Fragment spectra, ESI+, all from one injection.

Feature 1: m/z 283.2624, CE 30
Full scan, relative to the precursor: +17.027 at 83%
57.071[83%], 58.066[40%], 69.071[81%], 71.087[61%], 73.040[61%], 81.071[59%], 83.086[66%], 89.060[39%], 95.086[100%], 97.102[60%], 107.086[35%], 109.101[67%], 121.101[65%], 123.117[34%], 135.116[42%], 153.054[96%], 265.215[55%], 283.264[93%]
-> Likely formula C18H34O2 ([M+H]+, ion C18H35O2+). RT 15.3 min.
Peaks:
- 283.264: C18H35O2+ precursor
- 123.117: C9H15+
- 121.101: C9H13+
- 109.101: C8H13+
- 107.086: C8H11+
- 97.102: C7H13+
- 95.086: C7H11+
- 83.086: C6H11+
- 81.071: C6H9+
- 71.087: C5H11+
- 69.071: C5H9+
- 57.071: C4H9+

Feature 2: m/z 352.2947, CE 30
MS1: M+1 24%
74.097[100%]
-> Formula C20H37N3O2 ([M+H]+), rings plus double bonds: 4. No structure assigned. RT 15.3 min.
Peaks:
- 74.097: C4H12N+

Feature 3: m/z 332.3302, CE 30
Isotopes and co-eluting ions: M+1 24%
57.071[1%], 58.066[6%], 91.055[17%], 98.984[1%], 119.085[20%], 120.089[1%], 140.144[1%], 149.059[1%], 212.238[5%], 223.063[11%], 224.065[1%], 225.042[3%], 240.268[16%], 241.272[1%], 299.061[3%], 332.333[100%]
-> Composition C23H42N+; not identified further. RT 15.7 min.
Peaks:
- 332.333: C23H42N+ precursor
- 212.238: C14H30N+
- 119.085: C9H11+
- 91.055: C7H7+
- 58.066: C3H8N+
- 57.071: C4H9+

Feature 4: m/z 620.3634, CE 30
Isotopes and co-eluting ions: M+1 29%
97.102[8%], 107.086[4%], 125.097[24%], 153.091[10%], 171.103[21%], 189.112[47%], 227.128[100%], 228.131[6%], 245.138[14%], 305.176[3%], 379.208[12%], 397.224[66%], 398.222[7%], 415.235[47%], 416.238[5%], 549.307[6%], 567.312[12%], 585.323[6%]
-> Best ion formula, uncertain: C30H54NO12+. RT 15.1 min.
Peaks:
- 549.307: C30H45O9+
- 415.235: C21H35O8+
- 397.224: C21H33O7+
- 227.128: C12H19O4+
- 189.112: C9H17O4+
- 171.103: C9H15O3+
- 125.097: C8H13O+
- 97.102: C7H13+

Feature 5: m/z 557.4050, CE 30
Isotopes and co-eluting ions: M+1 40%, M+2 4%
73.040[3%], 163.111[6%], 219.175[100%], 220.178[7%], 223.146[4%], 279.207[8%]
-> Composition C32H53N4O4+; not identified further. RT 15.3 min.
Peaks:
- 223.146: C12H19N2O2+
- 219.175: C15H23O+
Ranked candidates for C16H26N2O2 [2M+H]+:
- (3,5-ditert-butyl-4-hydroxyphenyl)methylurea, CC(C)(C)c1cc(CNC(N)=O)cc(C(C)(C)C)c1O, p=0.29
- CN(Cc1cc(C(C)(C)C)c(O)c(C(C)(C)C)c1)N=O (in silico), p=0.10
- none of these, p=0.61

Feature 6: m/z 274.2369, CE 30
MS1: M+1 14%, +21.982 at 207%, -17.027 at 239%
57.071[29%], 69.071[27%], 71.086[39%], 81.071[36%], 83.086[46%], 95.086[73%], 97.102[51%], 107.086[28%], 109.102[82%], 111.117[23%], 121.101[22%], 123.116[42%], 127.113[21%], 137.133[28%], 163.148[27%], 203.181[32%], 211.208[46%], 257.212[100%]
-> Composition C15H32NO3+; not identified further. RT 15.4 min.
Peaks:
- 257.212: C15H29O3+
- 203.181: C15H23+
- 163.148: C12H19+
- 137.133: C10H17+
- 127.113: C8H15O+
- 123.116: C9H15+
- 121.101: C9H13+
- 111.117: C8H15+
- 109.102: C8H13+
- 107.086: C8H11+
- 97.102: C7H13+
- 95.086: C7H11+
- 83.086: C6H11+
- 81.071: C6H9+
- 71.086: C5H11+
- 69.071: C5H9+
- 57.071: C4H9+

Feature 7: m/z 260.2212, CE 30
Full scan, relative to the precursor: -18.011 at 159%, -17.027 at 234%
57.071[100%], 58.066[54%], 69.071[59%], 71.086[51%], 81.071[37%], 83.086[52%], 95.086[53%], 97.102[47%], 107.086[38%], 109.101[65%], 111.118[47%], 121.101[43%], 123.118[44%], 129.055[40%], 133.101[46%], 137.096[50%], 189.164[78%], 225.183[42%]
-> Composition C14H30NO3+; not identified further. RT 15.9 min.
Peaks:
- 189.164: C14H21+
- 137.096: C9H13O+
- 133.101: C10H13+
- 129.055: C6H9O3+
- 123.118: C9H15+
- 121.101: C9H13+
- 111.118: C8H15+
- 109.101: C8H13+
- 107.086: C8H11+
- 97.102: C7H13+
- 95.086: C7H11+
- 83.086: C6H11+
- 81.071: C6H9+
- 71.086: C5H11+
- 69.071: C5H9+
- 57.071: C4H9+

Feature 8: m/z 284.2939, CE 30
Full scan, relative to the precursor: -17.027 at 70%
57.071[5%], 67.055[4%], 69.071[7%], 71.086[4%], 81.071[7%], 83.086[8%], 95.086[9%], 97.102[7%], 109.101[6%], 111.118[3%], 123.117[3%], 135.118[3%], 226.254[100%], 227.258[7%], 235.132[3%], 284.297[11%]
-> Likely formula C18H37NO ([M+H]+, ion C18H38NO+). RT 15.7 min.
Peaks:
- 284.297: C18H38NO+ precursor
- 226.254: C15H32N+
- 109.101: C8H13+
- 97.102: C7H13+
- 95.086: C7H11+
- 83.086: C6H11+
- 81.071: C6H9+
- 69.071: C5H9+
- 67.055: C5H7+
- 57.071: C4H9+

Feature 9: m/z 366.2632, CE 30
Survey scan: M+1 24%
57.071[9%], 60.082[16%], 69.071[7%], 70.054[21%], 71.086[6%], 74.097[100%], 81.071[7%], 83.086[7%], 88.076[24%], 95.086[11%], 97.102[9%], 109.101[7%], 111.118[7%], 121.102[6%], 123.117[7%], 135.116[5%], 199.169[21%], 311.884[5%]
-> Composition C21H36NO4+; not identified further. RT 15.7 min.
Peaks:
- 199.169: C12H23O2+
- 123.117: C9H15+
- 121.102: C9H13+
- 111.118: C8H15+
- 109.101: C8H13+
- 97.102: C7H13+
- 95.086: C7H11+
- 83.086: C6H11+
- 81.071: C6H9+
- 71.086: C5H11+
- 69.071: C5H9+
- 57.071: C4H9+

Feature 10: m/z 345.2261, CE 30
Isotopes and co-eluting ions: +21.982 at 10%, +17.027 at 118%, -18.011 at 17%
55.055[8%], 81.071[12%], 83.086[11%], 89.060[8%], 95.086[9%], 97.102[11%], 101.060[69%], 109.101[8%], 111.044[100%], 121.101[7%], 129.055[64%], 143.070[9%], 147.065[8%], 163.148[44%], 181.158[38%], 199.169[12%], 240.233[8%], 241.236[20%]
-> Likely formula C18H32O6 ([M+H]+, ion C18H33O6+). RT 15.1 min.
Peaks:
- 199.169: C12H23O2+
- 163.148: C12H19+
- 147.065: C6H11O4+
- 143.070: C7H11O3+
- 129.055: C6H9O3+
- 121.101: C9H13+
- 111.044: C6H7O2+
- 109.101: C8H13+
- 101.060: C5H9O2+
- 97.102: C7H13+
- 95.086: C7H11+
- 89.060: C4H9O2+
- 83.086: C6H11+
- 81.071: C6H9+
- 55.055: C4H7+
Ranked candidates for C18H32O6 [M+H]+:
- O=C(O)CCCCCCCCCCCOC(=O)CCCCC(=O)O (in silico), p=0.13
- none of these, p=0.87

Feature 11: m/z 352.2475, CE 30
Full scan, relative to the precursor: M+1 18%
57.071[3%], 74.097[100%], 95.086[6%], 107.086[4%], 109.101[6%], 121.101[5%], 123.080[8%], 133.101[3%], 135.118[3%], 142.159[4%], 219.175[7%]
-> Composition C20H34NO4+; not identified further. RT 15.6 min.
Peaks:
- 219.175: C15H23O+
- 123.080: C8H11O+
- 121.101: C9H13+
- 109.101: C8H13+
- 95.086: C7H11+
- 74.097: C4H12N+

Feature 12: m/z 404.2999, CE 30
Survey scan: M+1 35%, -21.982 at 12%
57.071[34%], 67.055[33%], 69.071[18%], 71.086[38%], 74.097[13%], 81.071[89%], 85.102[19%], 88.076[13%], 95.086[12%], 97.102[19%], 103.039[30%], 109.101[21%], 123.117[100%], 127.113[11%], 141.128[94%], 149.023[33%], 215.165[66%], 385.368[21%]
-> Likely formula C21H38O6 ([M+NH4]+, ion C21H42NO6+). RT 15.8 min.
Peaks:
- 215.165: C12H23O3+
- 149.023: C8H5O3+
- 141.128: C9H17O+
- 127.113: C8H15O+
- 123.117: C9H15+
- 109.101: C8H13+
- 103.039: C4H7O3+
- 97.102: C7H13+
- 95.086: C7H11+
- 85.102: C6H13+
- 81.071: C6H9+
- 71.086: C5H11+
- 69.071: C5H9+
- 67.055: C5H7+
- 57.071: C4H9+

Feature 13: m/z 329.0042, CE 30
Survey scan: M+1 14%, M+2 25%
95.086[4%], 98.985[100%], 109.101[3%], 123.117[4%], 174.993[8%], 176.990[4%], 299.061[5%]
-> Unknown. RT 15.6 min.

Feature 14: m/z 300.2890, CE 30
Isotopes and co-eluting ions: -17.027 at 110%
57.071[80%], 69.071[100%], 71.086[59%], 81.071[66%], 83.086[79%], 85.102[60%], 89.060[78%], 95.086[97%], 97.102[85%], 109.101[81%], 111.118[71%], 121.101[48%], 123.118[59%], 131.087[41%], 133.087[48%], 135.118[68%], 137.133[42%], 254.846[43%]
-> Composition C18H38NO2+; not identified further. RT 15.4 min.
Peaks:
- 137.133: C10H17+
- 135.118: C10H15+
- 123.118: C9H15+
- 121.101: C9H13+
- 111.118: C8H15+
- 109.101: C8H13+
- 97.102: C7H13+
- 95.086: C7H11+
- 85.102: C6H13+
- 83.086: C6H11+
- 81.071: C6H9+
- 71.086: C5H11+
- 69.071: C5H9+
- 57.071: C4H9+
Ranked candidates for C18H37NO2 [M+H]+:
- 6-hydroxyoctadecanamide, CCCCCCCCCCCCC(O)CCCCC(N)=O, p=0.05
- 7-hydroxyoctadecanamide, CCCCCCCCCCCC(O)CCCCCC(N)=O, p=0.04
- 3-hydroxyoctadecanamide, CCCCCCCCCCCCCCCC(O)CC(N)=O (in silico), p=0.04
- 4-hydroxyoctadecanamide, CCCCCCCCCCCCCCC(O)CCC(N)=O, p=0.03
- none of these, p=0.84

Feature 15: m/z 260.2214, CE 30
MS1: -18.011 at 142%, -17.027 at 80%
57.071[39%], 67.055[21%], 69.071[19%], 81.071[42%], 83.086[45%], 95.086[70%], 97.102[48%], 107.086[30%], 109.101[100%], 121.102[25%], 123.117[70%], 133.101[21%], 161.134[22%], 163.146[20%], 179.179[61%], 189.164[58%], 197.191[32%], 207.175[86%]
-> Likely formula C14H26O3 ([M+NH4]+, ion C14H30NO3+). RT 15.1 min.
Peaks:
- 207.175: C14H23O+
- 197.191: C13H25O+
- 189.164: C14H21+
- 161.134: C12H17+
- 133.101: C10H13+
- 123.117: C9H15+
- 121.102: C9H13+
- 109.101: C8H13+
- 107.086: C8H11+
- 97.102: C7H13+
- 95.086: C7H11+
- 83.086: C6H11+
- 81.071: C6H9+
- 69.071: C5H9+
- 67.055: C5H7+
- 57.071: C4H9+

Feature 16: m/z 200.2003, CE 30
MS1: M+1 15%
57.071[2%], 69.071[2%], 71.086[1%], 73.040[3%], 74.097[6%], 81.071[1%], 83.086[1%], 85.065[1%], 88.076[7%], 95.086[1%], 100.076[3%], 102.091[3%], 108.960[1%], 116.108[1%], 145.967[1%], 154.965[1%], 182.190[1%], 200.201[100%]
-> Composition C12H26NO+; not identified further. RT 15.7 min.
Peaks:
- 200.201: C12H26NO+ precursor
- 116.108: C6H14NO+
- 102.091: C5H12NO+
- 100.076: C5H10NO+
- 95.086: C7H11+
- 88.076: C4H10NO+
- 85.065: C5H9O+
- 83.086: C6H11+
- 81.071: C6H9+
- 74.097: C4H12N+
- 71.086: C5H11+
- 69.071: C5H9+
- 57.071: C4H9+

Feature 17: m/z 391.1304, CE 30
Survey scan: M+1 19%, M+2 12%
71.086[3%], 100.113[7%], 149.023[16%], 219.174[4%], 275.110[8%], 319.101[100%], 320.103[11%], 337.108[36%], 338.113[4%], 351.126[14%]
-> Unknown. RT 15.8 min.

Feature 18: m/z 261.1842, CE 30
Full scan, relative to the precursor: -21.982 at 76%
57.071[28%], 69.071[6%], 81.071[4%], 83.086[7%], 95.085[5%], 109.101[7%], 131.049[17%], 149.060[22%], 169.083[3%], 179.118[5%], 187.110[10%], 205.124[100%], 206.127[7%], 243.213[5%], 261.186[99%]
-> Likely formula C17H24O2 ([M+H]+, ion C17H25O2+). RT 15.8 min.
Peaks:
- 261.186: C17H25O2+ precursor
- 205.124: C13H17O2+
- 149.060: C9H9O2+
- 131.049: C9H7O+
- 109.101: C8H13+
- 95.085: C7H11+
- 83.086: C6H11+
- 69.071: C5H9+
- 57.071: C4H9+

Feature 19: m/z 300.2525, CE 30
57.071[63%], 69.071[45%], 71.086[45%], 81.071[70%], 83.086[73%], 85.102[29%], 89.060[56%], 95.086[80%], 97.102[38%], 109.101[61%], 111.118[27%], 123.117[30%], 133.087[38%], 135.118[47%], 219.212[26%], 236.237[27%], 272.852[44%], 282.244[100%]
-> Composition C17H34NO3+; not identified further. RT 15.8 min.
Peaks:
- 282.244: C17H32NO2+
- 219.212: C16H27+
- 135.118: C10H15+
- 123.117: C9H15+
- 111.118: C8H15+
- 109.101: C8H13+
- 97.102: C7H13+
- 95.086: C7H11+
- 85.102: C6H13+
- 83.086: C6H11+
- 81.071: C6H9+
- 71.086: C5H11+
- 69.071: C5H9+
- 57.071: C4H9+

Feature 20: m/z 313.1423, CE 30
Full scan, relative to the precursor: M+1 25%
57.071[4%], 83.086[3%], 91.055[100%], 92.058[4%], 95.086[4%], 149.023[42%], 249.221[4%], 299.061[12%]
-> Benzyl butyl phthalate, CCCCOC(=O)c1ccccc1C(=O)OCc1ccccc1 or a close isomer (C19H20O4, [M+H]+). Class: Benzene and substituted derivatives. RT 15.8 min.
Peaks:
- 149.023: C8H5O3+
- 91.055: C7H7+
- 57.071: C4H9+
Ranked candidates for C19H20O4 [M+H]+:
- Benzyl butyl phthalate, CCCCOC(=O)c1ccccc1C(=O)OCc1ccccc1, p=0.91
- none of these, p=0.09

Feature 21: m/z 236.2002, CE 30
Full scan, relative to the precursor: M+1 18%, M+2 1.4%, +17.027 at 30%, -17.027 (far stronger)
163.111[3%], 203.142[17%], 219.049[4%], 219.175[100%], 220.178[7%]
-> Composition C15H26NO+; not identified further. RT 15.9 min.
Peaks:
- 219.175: C15H23O+
Ranked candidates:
- 2-(aminomethyl)-3,5-ditert-butyl-phenol, CC(C)(C)c1cc(O)c(CN)c(C(C)(C)C)c1 as [M+H]+, p=0.24
- 3,5-Di-tert-butylbenzaldehyde, CC(C)(C)c1cc(C=O)cc(C(C)(C)C)c1 as [M+NH4]+, p=0.21
- 4-(aminomethyl)-2,6-ditert-butylphenol, CC(C)(C)c1cc(CN)cc(C(C)(C)C)c1O as [M+H]+, p=0.10
- none of these, p=0.45

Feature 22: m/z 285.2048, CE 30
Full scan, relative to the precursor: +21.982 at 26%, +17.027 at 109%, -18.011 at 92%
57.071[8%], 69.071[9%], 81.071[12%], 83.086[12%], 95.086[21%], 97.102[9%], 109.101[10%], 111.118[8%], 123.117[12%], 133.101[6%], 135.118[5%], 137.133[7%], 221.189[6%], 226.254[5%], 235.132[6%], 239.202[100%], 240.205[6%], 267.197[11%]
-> Likely formula C16H28O4 ([M+H]+, ion C16H29O4+). RT 15.3 min.
Peaks:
- 267.197: C16H27O3+
- 239.202: C15H27O2+
- 137.133: C10H17+
- 135.118: C10H15+
- 133.101: C10H13+
- 123.117: C9H15+
- 111.118: C8H15+
- 109.101: C8H13+
- 97.102: C7H13+
- 95.086: C7H11+
- 83.086: C6H11+
- 81.071: C6H9+
- 69.071: C5H9+
- 57.071: C4H9+

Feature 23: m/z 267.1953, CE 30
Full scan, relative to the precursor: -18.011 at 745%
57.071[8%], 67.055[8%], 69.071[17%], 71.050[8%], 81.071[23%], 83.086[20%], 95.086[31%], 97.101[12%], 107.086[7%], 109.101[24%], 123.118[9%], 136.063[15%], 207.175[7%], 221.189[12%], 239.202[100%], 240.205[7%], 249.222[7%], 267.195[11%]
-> Composition C16H27O3+; not identified further. RT 15.3 min.
Peaks:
- 267.195: C16H27O3+ precursor
- 239.202: C15H27O2+
- 207.175: C14H23O+
- 123.118: C9H15+
- 109.101: C8H13+
- 107.086: C8H11+
- 97.101: C7H13+
- 95.086: C7H11+
- 83.086: C6H11+
- 81.071: C6H9+
- 71.050: C4H7O+
- 69.071: C5H9+
- 67.055: C5H7+
- 57.071: C4H9+

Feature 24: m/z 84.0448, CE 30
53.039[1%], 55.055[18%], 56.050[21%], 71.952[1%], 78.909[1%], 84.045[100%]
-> Not annotated. RT 15.5 min.

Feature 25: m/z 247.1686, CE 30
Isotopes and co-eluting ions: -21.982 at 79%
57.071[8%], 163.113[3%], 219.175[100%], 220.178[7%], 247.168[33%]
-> Composition C16H23O2+; not identified further. RT 15.6 min.
Peaks:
- 247.168: C16H23O2+ precursor
- 219.175: C15H23O+
- 57.071: C4H9+
Ranked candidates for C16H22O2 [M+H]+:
- CC(C)(C)c1cc(C=O)c(C(C)(C)C)cc1C=O (in silico), p=0.11
- none of these, p=0.89

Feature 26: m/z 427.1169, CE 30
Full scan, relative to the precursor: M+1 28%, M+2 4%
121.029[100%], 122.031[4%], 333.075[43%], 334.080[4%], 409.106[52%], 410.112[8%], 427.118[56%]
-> No annotation. RT 15.2 min.

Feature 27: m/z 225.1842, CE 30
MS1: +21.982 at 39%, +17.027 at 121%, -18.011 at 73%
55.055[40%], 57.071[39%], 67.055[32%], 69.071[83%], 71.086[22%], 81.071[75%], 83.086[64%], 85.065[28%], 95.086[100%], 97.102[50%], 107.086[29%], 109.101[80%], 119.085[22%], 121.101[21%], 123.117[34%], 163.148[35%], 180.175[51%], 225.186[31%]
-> Composition C14H25O2+; not identified further. RT 15.9 min.
Peaks:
- 225.186: C14H25O2+ precursor
- 163.148: C12H19+
- 123.117: C9H15+
- 121.101: C9H13+
- 119.085: C9H11+
- 109.101: C8H13+
- 107.086: C8H11+
- 97.102: C7H13+
- 95.086: C7H11+
- 85.065: C5H9O+
- 83.086: C6H11+
- 81.071: C6H9+
- 71.086: C5H11+
- 69.071: C5H9+
- 67.055: C5H7+
- 57.071: C4H9+
- 55.055: C4H7+

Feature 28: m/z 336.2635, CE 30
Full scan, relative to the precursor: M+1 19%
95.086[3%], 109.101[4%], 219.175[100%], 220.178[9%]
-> No annotation. RT 15.8 min.

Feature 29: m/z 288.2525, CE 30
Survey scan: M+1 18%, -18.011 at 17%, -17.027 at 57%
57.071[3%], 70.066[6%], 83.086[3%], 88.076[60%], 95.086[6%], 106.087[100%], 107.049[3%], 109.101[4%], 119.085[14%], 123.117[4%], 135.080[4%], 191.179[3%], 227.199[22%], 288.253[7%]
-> C16H33NO3, seen as [M+H]+. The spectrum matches Lauryl diethanolamide, CCCCCCCCCCCC(=O)N(CCO)CCO (MSI level 2). The spectrum does not place double bonds or branches. RT 15.5 min.
Peaks:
- 288.253: C16H34NO3+ precursor
- 109.101: C8H13+
- 106.087: C4H12NO2+
- 95.086: C7H11+
- 88.076: C4H10NO+
- 83.086: C6H11+
- 70.066: C4H8N+

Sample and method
Species: Homo sapiens
MS platform: Agilent 6545 QTOF
This injection: material: breast cancer cells; genotype: control (empty vector); strain: MDA-MB-231; extract: 80% methanol; chromatography: Reversed phase; Agilent InfityLab Poroshell 120 SB-C18 (100 x 2.1mm, 2.7um)
Project: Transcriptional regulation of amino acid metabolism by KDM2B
